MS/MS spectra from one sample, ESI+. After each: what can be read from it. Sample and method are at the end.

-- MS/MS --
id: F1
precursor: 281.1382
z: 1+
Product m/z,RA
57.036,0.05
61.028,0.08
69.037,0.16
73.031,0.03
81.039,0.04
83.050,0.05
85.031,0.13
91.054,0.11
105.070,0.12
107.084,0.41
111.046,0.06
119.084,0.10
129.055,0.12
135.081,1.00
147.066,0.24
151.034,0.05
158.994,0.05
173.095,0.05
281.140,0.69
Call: Composition C15H21O5+; not identified further. Retention 0.6 min.
Possible structures for C15H22O6 [M+H-H2O]+ (probability): Cc1ccc(C2OC(CO)C(O)C(C(O)CO)O2)cc1C, p=0.27; Cc1ccc(C2OCC(O)C(C(O)C(O)CO)O2)cc1C, p=0.09; Cc1ccc(C2OCC(O)C(C(O)C(O)CO)O2)c(C)c1, p=0.07; none of these, p=0.57
Annotated peaks: m/z 281.140 C15H21O5+ (precursor); m/z 173.095 C12H13O+; m/z 147.066 C6H11O4+; m/z 135.081 C9H11O+; m/z 129.055 C6H9O3+; m/z 105.070 C8H9+; m/z 91.054 C7H7+; m/z 83.050 C5H7O+; m/z 61.028 C2H5O2+

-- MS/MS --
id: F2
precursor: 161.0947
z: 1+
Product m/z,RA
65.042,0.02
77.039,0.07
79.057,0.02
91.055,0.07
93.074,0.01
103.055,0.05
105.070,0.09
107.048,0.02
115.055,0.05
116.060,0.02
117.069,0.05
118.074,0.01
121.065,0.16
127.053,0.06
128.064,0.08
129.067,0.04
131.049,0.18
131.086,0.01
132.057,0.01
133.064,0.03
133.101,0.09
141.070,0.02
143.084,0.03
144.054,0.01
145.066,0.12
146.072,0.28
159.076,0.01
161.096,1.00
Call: Composition C11H13O+; not identified further. Retention 1.0 min.
Annotated peaks: m/z 161.096 C11H13O+ (precursor); m/z 146.072 C10H10O+•; m/z 145.066 C10H9O+ loss of CH4; m/z 133.101 C10H13+ loss of CO; m/z 133.064 C9H9O+ loss of C2H4; m/z 131.086 C10H11+ loss of CH2O; m/z 131.049 C9H7O+ loss of C2H6; m/z 127.053 C10H7+ loss of CH6O; m/z 121.065 C8H9O+ loss of C3H4; m/z 115.055 C9H7+ loss of C2H6O; m/z 105.070 C8H9+ loss of C3H4O; m/z 103.055 C8H7+ loss of C3H6O; m/z 91.055 C7H7+ loss of C4H6O; m/z 77.039 C6H5+ loss of C5H8O

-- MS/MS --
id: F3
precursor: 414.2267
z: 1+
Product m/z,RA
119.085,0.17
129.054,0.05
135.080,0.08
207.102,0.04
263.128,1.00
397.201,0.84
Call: C24H32NO5+; most likely C24H28O5 as [M+NH4]+. No structure assigned. Retention 1.1 min.
Annotated peaks: m/z 397.201 C24H29O5+ loss of NH3; m/z 263.128 C15H19O4+; m/z 135.080 C9H11O+; m/z 129.054 C6H9O3+; m/z 119.085 C9H11+

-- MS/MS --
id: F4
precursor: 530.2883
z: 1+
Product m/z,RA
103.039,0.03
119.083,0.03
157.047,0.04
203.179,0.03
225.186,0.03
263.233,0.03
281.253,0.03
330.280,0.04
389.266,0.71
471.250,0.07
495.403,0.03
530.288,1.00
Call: Composition C26H45NO8P+; not identified further. Likely class: Glycerophospholipids. Retention 1.5 min.
Annotated peaks: m/z 530.288 C26H45NO8P+ (precursor); m/z 471.250 C24H40O7P+ loss of C2H5NO; m/z 389.266 C24H37O4+; m/z 330.280 C22H36NO+; m/z 203.179 C15H23+; m/z 103.039 C4H7O3+

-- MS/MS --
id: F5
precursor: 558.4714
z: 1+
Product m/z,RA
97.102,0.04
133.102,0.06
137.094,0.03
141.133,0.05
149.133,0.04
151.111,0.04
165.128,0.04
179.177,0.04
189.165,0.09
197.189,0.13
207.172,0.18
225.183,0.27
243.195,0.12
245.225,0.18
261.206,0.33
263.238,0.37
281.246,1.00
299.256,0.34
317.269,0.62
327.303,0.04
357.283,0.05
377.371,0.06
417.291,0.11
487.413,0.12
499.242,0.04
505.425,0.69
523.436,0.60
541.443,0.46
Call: Best ion formula, uncertain: C32H64NO6+. Retention 2.0 min.
Annotated peaks: m/z 523.436 C32H59O5+ loss of H2O + NH3; m/z 505.425 C32H57O4+ loss of 2 H2O + NH3; m/z 487.413 C32H55O3+ loss of H9NO3; m/z 317.269 C18H37O4+; m/z 299.256 C18H35O3+; m/z 281.246 C18H33O2+; m/z 263.238 C18H31O+; m/z 261.206 C14H29O4+; m/z 245.225 C18H29+; m/z 243.195 C14H27O3+; m/z 165.128 C11H17O+; m/z 151.111 C10H15O+; m/z 149.133 C11H17+; m/z 133.102 C10H13+

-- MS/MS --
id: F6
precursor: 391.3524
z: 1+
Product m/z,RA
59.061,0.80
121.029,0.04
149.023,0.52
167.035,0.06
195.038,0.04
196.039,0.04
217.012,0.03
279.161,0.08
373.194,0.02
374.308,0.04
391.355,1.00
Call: Composition C21H47N2O4+; not identified further. Another ion of the same compound would help confirm this. Retention 2.3 min.
Annotated peaks: m/z 391.355 C21H47N2O4+ (precursor); m/z 59.061 C2H7N2+

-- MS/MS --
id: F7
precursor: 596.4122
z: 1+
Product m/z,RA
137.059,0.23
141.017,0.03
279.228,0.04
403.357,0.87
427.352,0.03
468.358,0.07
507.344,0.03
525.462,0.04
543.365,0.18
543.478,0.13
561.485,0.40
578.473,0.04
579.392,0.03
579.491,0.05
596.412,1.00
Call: C33H58NO8+; most likely C33H54O8 as [M+NH4]+. No structure assigned. Retention 2.8 min.
Annotated peaks: m/z 596.412 C33H58NO8+ (precursor); m/z 543.365 C33H51O6+ loss of 2 H2O + NH3; m/z 403.357 C27H47O2+; m/z 137.059 C8H9O2+

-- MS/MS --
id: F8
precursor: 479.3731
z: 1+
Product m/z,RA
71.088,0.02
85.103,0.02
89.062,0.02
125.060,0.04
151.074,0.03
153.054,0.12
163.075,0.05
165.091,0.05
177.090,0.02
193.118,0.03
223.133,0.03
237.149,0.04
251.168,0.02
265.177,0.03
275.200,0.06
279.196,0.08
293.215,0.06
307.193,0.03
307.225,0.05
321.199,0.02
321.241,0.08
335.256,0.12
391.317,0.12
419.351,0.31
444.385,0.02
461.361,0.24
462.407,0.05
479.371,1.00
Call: Composition C29H51O5+; not identified further. Retention 4.2 min.
Annotated peaks: m/z 479.371 C29H51O5+ (precursor); m/z 461.361 C29H49O4+ loss of H2O; m/z 419.351 C27H47O3+ loss of C2H4O2; m/z 335.256 C21H35O3+; m/z 321.241 C20H33O3+; m/z 307.225 C19H31O3+; m/z 307.193 C18H27O4+; m/z 279.196 C17H27O3+; m/z 275.200 C18H27O2+; m/z 237.149 C14H21O3+; m/z 223.133 C13H19O3+; m/z 177.090 C11H13O2+; m/z 165.091 C10H13O2+; m/z 163.075 C10H11O2+; m/z 153.054 C8H9O3+; m/z 125.060 C7H9O2+

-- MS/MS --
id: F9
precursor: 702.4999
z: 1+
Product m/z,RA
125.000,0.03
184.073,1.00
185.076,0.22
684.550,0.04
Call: C38H73NO8P+; most likely C38H72NO8P as [M+H]+. No structure assigned. Likely class: Glycerophospholipids. Retention 5.4 min.
Annotated peaks: m/z 184.073 C5H15NO4P+

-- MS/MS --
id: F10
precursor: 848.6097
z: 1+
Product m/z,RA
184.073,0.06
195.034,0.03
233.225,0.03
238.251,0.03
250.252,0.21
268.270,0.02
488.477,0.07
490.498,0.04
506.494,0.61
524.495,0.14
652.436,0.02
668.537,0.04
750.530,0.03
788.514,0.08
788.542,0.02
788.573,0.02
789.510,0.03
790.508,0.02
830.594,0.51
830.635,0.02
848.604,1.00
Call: C45H86NO13+; most likely C45H85NO13 as [M+H]+. No structure assigned. Likely class: Sphingolipids. Retention 5.6 min.
Annotated peaks: m/z 848.604 C45H86NO13+ (precursor); m/z 830.594 C45H84NO12+ loss of H2O; m/z 506.494 C33H64NO2+; m/z 490.498 C33H64NO+; m/z 250.252 C17H32N+; m/z 233.225 C17H29+

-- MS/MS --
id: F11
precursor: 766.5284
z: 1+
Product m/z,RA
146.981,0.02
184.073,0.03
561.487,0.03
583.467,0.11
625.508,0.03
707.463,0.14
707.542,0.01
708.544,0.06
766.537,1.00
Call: Composition C41H78NNaO8P+; not identified further. Likely class: Glycerophospholipids. Retention 6.1 min.
Annotated peaks: m/z 766.537 C41H78NNaO8P+ (precursor); m/z 707.463 C38H69NaO8P+ loss of C3H9N; m/z 146.981 C2H5NaO4P+

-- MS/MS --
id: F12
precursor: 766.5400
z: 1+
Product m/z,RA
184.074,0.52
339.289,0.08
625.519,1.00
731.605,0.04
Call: Composition C43H77NO8P+; not identified further. Likely class: Glycerophospholipids. Retention 6.6 min.
Annotated peaks: m/z 625.519 C41H69O4+; m/z 339.289 C21H39O3+; m/z 184.074 C5H15NO4P+

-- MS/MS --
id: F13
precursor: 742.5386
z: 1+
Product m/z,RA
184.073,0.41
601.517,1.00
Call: Composition C41H77NO8P+; not identified further. Likely class: Glycerophospholipids. Retention 6.6 min.
Annotated peaks: m/z 601.517 C39H69O4+; m/z 184.073 C5H15NO4P+

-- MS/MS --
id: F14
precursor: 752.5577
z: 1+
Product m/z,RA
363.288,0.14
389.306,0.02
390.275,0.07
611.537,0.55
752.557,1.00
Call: C43H79NO7P+; most likely C43H78NO7P as [M+H]+. No structure assigned. Likely class: Glycerophospholipids. Retention 7.1 min.
Annotated peaks: m/z 752.557 C43H79NO7P+ (precursor); m/z 611.537 C41H71O3+; m/z 390.275 C20H41NO4P+; m/z 363.288 C23H39O3+

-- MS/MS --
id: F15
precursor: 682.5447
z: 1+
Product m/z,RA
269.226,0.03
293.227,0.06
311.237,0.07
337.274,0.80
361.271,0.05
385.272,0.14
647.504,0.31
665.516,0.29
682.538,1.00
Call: Best ion formula, uncertain: C43H72NO5+. Retention 7.2 min.
Annotated peaks: m/z 682.538 C43H72NO5+ (precursor); m/z 665.516 C43H69O5+ loss of NH3; m/z 647.504 C43H67O4+ loss of H2O + NH3; m/z 385.272 C25H37O3+; m/z 337.274 C21H37O3+; m/z 311.237 C22H31O+; m/z 293.227 C22H29+

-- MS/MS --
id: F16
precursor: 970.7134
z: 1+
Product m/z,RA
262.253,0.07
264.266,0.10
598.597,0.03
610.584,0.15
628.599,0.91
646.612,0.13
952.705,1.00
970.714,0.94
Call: C54H100NO13+; most likely C54H99NO13 as [M+H]+. No structure assigned. Likely class: Sphingolipids. Retention 7.4 min.
Annotated peaks: m/z 970.714 C54H100NO13+ (precursor); m/z 952.705 C54H98NO12+ loss of H2O; m/z 646.612 C42H80NO3+; m/z 262.253 C18H32N+

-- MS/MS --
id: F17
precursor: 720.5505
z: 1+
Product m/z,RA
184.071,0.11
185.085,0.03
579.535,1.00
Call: Composition C39H79NO8P+; not identified further. Likely class: Glycerophospholipids. Retention 7.8 min.
Annotated peaks: m/z 579.535 C37H71O4+

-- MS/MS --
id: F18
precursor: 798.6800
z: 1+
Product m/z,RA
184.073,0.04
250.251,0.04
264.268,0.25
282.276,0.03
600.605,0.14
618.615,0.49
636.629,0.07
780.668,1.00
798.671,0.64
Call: C47H92NO8+ fits the precursor and fragments; [M+H]+ of C47H91NO8. Structure not assigned. Retention 8.2 min.
Annotated peaks: m/z 780.668 C47H90NO7+ loss of H2O; m/z 636.629 C41H82NO3+; m/z 618.615 C41H80NO2+; m/z 600.605 C41H78NO+; m/z 264.268 C18H34N+

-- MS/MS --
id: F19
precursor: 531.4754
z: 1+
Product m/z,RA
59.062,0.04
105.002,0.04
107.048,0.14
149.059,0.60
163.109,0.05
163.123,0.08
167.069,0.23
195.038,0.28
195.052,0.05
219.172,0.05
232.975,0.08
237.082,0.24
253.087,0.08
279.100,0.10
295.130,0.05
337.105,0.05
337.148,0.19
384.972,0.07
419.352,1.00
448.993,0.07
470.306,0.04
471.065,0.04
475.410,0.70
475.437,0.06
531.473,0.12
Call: Composition C35H63O3+; not identified further. Another ion of the same compound would help confirm this. Retention 8.3 min.
Annotated peaks: m/z 531.473 C35H63O3+ (precursor); m/z 419.352 C27H47O3+; m/z 167.069 C9H11O3+; m/z 149.059 C9H9O2+; m/z 107.048 C7H7O+

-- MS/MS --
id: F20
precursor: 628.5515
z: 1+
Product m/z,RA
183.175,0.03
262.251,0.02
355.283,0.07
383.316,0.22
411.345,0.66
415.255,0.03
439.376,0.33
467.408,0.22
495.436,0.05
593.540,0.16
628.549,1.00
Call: Composition C37H74NO6+; not identified further. Likely class: Glycerolipids. Retention 8.3 min.
Annotated peaks: m/z 628.549 C37H74NO6+ (precursor); m/z 467.408 C29H55O4+; m/z 439.376 C27H51O4+; m/z 411.345 C25H47O4+; m/z 383.316 C23H43O4+; m/z 355.283 C21H39O4+; m/z 183.175 C12H23O+

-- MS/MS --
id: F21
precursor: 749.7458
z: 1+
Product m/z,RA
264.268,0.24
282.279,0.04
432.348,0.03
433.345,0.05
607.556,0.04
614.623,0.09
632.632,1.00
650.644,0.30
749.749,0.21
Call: Lipid Cer 48:2;O2 (C48H93NO3, [M+NH4]+); chains and positions are not fixed. Retention 9.0 min.
Annotated peaks: m/z 749.749 C48H97N2O3+ (precursor); m/z 650.644 C42H84NO3+ loss of C6H13N; m/z 632.632 C42H82NO2+; m/z 282.279 C18H36NO+; m/z 264.268 C18H34N+

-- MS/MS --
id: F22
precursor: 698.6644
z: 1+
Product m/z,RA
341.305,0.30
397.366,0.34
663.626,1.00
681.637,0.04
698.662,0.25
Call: Fragments are those of a diacylglycerol. Mass fits DG 18:0_22:0, C43H84O5, as [M+NH4]+. Retention 9.6 min.
Annotated peaks: m/z 698.662 C43H88NO5+ (precursor); m/z 663.626 C43H83O4+ loss of H2O + NH3; m/z 397.366 C25H49O3+; m/z 341.305 C21H41O3+

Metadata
Source: Homo sapiens
Run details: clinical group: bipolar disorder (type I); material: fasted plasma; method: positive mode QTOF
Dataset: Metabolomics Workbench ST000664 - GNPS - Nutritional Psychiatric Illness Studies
